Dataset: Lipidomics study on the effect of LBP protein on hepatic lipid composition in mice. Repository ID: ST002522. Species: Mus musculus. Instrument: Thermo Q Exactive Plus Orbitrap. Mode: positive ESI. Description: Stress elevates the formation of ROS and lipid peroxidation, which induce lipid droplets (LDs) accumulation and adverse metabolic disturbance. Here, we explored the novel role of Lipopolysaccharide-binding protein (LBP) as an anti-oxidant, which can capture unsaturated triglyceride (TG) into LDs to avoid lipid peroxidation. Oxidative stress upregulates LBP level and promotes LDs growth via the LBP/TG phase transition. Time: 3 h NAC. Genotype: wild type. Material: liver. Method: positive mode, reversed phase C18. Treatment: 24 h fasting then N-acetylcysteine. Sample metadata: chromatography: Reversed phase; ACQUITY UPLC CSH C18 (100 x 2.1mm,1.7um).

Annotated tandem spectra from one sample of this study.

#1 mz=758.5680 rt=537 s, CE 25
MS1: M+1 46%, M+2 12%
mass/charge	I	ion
86.0969	47	C5H12N+
124.9997	22
184.0730	999	C5H15NO4P+
758.5682	38	C42H81NO8P+ (precursor)
Assignment: [M+H]+ of PC 34:2, C42H80NO8P. Estimated probability 0.99.

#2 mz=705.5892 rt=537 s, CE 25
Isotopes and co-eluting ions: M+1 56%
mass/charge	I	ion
86.0968	35
184.0730	999	C5H15NO4P+
Assignment: The ion is C39H82N2O6P+. Estimated probability 1.00.

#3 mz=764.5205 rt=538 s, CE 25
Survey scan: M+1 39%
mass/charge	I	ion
79.0548	34
81.0704	50	C6H9+
83.0860	25
85.1015	24
91.0545	47	C7H7+
93.0702	42	C7H9+
95.0858	70	C7H11+
105.0700	31
109.1013	40
117.0699	28
119.0855	31
131.0854	36
133.1008	22
145.1007	24
239.2365	37
313.2734	47	C19H37O3+
354.2783	31
623.5022	999
Assignment: Lipid: PE 38:6 (C43H74NO8P, [M+H]+). Sum composition; the individual chains are not resolved.

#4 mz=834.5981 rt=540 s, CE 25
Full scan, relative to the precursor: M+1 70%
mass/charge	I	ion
86.0968	47	C5H12N+
124.9997	22
184.0729	999	C5H15NO4P+
834.5992	43	C48H85NO8P+ (precursor)
Assignment: [M+H]+ of PC 40:6, C48H84NO8P. Estimated probability 0.98.

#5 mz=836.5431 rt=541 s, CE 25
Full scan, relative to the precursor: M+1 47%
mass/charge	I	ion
79.0547	35
81.0703	56	C6H9+
85.1016	34
86.0968	46
91.0546	52	C7H7+
93.0702	42	C7H9+
95.0858	70	C7H11+
97.1015	31
105.0700	34
109.1012	40	C8H13+
117.0699	33
119.0855	34
124.9999	24
131.0854	42	C10H11+
133.1011	24
145.1008	30
184.0730	962
185.0764	207
186.0773	76
341.3042	74	C21H41O3+
385.2730	32
651.5334	999
Assignment: Lipid: PS 40:6 (C46H78NO10P, [M+H]+).

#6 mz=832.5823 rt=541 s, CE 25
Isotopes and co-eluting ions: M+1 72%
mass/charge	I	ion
86.0967	46	C5H12N+
124.9995	21
184.0728	999	C5H15NO4P+
832.5822	51	C48H83NO8P+ (precursor)
Assignment: Ion C48H83NO8P+, likely [M+H]+ of C48H82NO8P; structure open. Likely class: Glycerophospholipids. Estimated probability 0.99.

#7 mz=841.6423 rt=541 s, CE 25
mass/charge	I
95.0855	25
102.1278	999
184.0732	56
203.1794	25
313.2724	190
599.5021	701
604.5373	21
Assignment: Unknown.

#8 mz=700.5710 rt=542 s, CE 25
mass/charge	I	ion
184.0728	114
252.2676	87
256.2634	25
264.2677	999
282.2779	102
490.4951	22
502.4974	79	C34H64NO+
504.5124	20
520.5073	171
682.5602	92	C40H76NO7+ (loss of H2O)
Assignment: Lipid: HexCer 18:1;O2/16:0 (C40H77NO8, [M+H]+). Double-bond positions are not determined.

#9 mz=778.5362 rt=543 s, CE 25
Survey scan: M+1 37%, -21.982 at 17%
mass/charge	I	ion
79.0546	31
81.0702	55	C6H9+
83.0860	34
85.1017	20
91.0545	44	C7H7+
93.0701	36
95.0858	75	C7H11+
97.1014	38
105.0703	30
109.1013	49	C8H13+
117.0698	29
119.0855	29
123.1166	26
131.0853	35
145.1006	20
184.0730	22
327.2883	43
354.2777	24
637.5179	999
Assignment: phosphatidylethanolamine; PE 39:6; C44H76NO8P; [M+H]+. Only the total of carbons and double bonds is known.

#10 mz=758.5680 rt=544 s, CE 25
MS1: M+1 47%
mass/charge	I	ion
86.0969	39
184.0730	999	C5H15NO4P+
758.5674	43	C42H81NO8P+ (precursor)
Assignment: [M+H]+ of PC 34:2, C42H80NO8P. Estimated probability 0.99.

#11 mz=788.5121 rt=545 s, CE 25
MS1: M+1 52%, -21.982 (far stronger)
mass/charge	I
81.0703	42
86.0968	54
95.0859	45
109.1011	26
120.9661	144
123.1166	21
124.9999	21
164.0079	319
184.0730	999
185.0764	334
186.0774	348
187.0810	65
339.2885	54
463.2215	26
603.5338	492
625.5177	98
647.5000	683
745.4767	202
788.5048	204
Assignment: Unknown.

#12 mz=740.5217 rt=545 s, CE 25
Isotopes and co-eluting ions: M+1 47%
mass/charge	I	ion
79.0546	23
81.0703	59	C6H9+
83.0859	33
85.1016	38
91.0546	42	C7H7+
93.0702	28
95.0858	73	C7H11+
97.1015	22
105.0701	32
107.0857	21
109.1012	43	C8H13+
119.0856	52	C9H11+
121.1009	22
123.1167	29
133.1008	37
203.1792	75	C15H23+
239.2365	41	C16H31O+
269.2268	26
313.2728	537
330.2780	36
367.2838	28
599.5024	999	C39H67O4+
Assignment: phosphatidylethanolamine; PE 36:4; C41H74NO8P; [M+H]+.

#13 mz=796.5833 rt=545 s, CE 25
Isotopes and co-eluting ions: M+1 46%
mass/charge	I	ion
86.0968	42	C5H12N+
124.9996	20
184.0729	999	C5H15NO4P+
796.5828	47	C45H83NO8P+ (precursor)
Assignment: Ion formula probably C45H83NO8P+.

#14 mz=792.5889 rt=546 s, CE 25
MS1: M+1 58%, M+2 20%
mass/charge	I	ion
79.0546	24
81.0704	59	C6H9+
83.0860	34
86.0968	47	C5H12N+
91.0546	35
93.0702	37
95.0859	71	C7H11+
97.1013	26
105.0699	27
109.1013	34
119.0853	21
121.1012	33
131.0854	33
135.1165	32
184.0730	999	C5H15NO4P+
265.2519	29
603.5342	304	C39H71O4+
651.5323	660	C36H76O7P+
792.5908	31	C46H83NO7P+ (precursor)
Assignment: Level 3: PC O-38:6 | C46H82NO7P | [M+H]+. Only the total of carbons and double bonds is known.

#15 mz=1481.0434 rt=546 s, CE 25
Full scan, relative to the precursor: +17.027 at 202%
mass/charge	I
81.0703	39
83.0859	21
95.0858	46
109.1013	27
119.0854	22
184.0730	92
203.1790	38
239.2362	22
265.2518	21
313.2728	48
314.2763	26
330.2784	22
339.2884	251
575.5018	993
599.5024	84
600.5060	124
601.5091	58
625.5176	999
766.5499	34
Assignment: No annotation.

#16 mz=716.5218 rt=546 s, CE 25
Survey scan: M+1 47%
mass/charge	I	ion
81.0704	56	C6H9+
83.0859	25
95.0858	66	C7H11+
109.1014	41	C8H13+
123.1167	37
239.2364	34
263.2362	30
306.2784	24
575.5021	999	C37H67O4+
Assignment: phosphatidylethanolamine; PE 34:2; C39H74NO8P; [M+H]+. Only the total of carbons and double bonds is known.

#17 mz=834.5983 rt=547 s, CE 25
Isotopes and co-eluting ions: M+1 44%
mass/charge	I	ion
86.0969	43	C5H12N+
124.9997	22
184.0730	999	C5H15NO4P+
834.5992	50	C48H85NO8P+ (precursor)
Assignment: [M+H]+ of PC 40:6, C48H84NO8P. Estimated probability 0.98.

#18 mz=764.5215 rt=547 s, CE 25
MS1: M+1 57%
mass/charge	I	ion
79.0546	31
81.0703	51	C6H9+
83.0859	31
85.1015	25
91.0545	48	C7H7+
93.0702	37
95.0857	63	C7H11+
105.0697	24
109.1013	40
117.0699	26
119.0855	33
131.0854	37
133.1010	21
145.1010	27
239.2366	31
313.2724	47
354.2784	24
623.5021	999
Assignment: PE 38:6, C43H74NO8P, [M+H]+; phosphatidylethanolamine by its class-specific fragments. Sum composition; the individual chains are not resolved.

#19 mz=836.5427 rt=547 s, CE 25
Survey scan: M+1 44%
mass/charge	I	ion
79.0546	31
81.0703	55	C6H9+
85.1015	31
86.0968	36
91.0545	48	C7H7+
93.0702	40	C7H9+
95.0858	58	C7H11+
97.1014	32
105.0701	35
109.1014	40
117.0697	27
119.0855	35
131.0853	43	C10H11+
133.1008	23
145.1011	27
184.0729	738
185.0765	148
186.0773	51
267.2672	24
341.3039	71
385.2726	28
651.5332	999
Assignment: Level 3: PS 40:6 | C46H78NO10P | [M+H]+.

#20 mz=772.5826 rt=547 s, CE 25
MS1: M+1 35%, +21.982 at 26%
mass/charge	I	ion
86.0968	38
124.9997	21
184.0729	999	C5H15NO4P+
772.5846	49	C43H83NO8P+ (precursor)
Assignment: Ion C43H83NO8P+, likely [M+H]+ of C43H82NO8P; structure open. Estimated probability 0.99.

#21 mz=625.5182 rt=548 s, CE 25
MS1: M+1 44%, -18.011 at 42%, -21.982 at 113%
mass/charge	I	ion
79.0547	138	C6H7+
81.0703	281	C6H9+
83.0860	165	C6H11+
91.0546	220	C7H7+
93.0702	174	C7H9+
95.0859	336	C7H11+
97.1014	137	C7H13+
105.0701	150	C8H9+
107.0857	117	C8H11+
109.1013	171	C8H13+
117.0700	73	C9H9+
119.0856	196	C9H11+
121.1012	202	C9H13+
131.0854	85	C10H11+
133.1010	142	C10H13+
135.1166	153	C10H15+
147.1166	72	C11H15+
149.1322	74	C11H17+
203.1792	169	C15H23+
265.2520	128	C18H33O+
339.2885	999	C21H39O3+
625.5178	879	C41H69O4+ (precursor)
Assignment: Ion C41H69O4+, likely [M+H-H2O]+ of C41H70O5; structure open. Estimated probability 0.97.

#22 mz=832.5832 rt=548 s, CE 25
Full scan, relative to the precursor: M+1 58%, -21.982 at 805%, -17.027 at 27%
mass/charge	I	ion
86.0968	44	C5H12N+
124.9997	21
184.0729	999	C5H15NO4P+
832.5837	53	C48H83NO8P+ (precursor)
Assignment: Ion C48H83NO8P+, likely [M+H]+ of C48H82NO8P; structure open. Estimated probability 0.99.

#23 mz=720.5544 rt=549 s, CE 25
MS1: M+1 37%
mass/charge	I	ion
86.0968	31
184.0730	999	C5H15NO4P+
577.5090	63
578.5129	33
579.5151	134
720.5541	46	C39H79NO8P+ (precursor)
Assignment: Level 3: PC 31:0 | C39H78NO8P | [M+H]+. Sum composition; the individual chains are not resolved.

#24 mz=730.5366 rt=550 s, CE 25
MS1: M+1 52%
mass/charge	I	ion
81.0703	62	C6H9+
83.0859	28
85.1016	22
95.0858	57	C7H11+
109.1013	41	C8H13+
123.1170	28
184.0730	293	C5H15NO4P+
239.2364	33
263.2365	31
266.2834	61
575.5022	999	C37H67O4+
Assignment: The ion is C40H77NO8P+. Estimated probability 1.00.

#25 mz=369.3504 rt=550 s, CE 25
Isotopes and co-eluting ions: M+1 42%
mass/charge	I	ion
81.0703	99	C6H9+
83.0860	58	C6H11+
95.0859	115	C7H11+
97.1017	63	C7H13+
109.1015	119	C8H13+
111.1168	50	C8H15+
121.1014	52	C9H13+
123.1167	64	C9H15+
135.1166	162	C10H15+
147.1165	214	C11H15+
149.1324	97	C11H17+
161.1322	231	C12H17+
175.1480	121	C13H19+
189.1631	73
201.1639	51	C15H21+
203.1791	71	C15H23+
215.1790	73	C16H23+
243.2100	82
257.2245	52
259.2408	56
287.2714	49
369.3506	999	C27H45+ (precursor)
Assignment: The ion is C27H45+. May be an in-source fragment. Estimated probability 1.00.
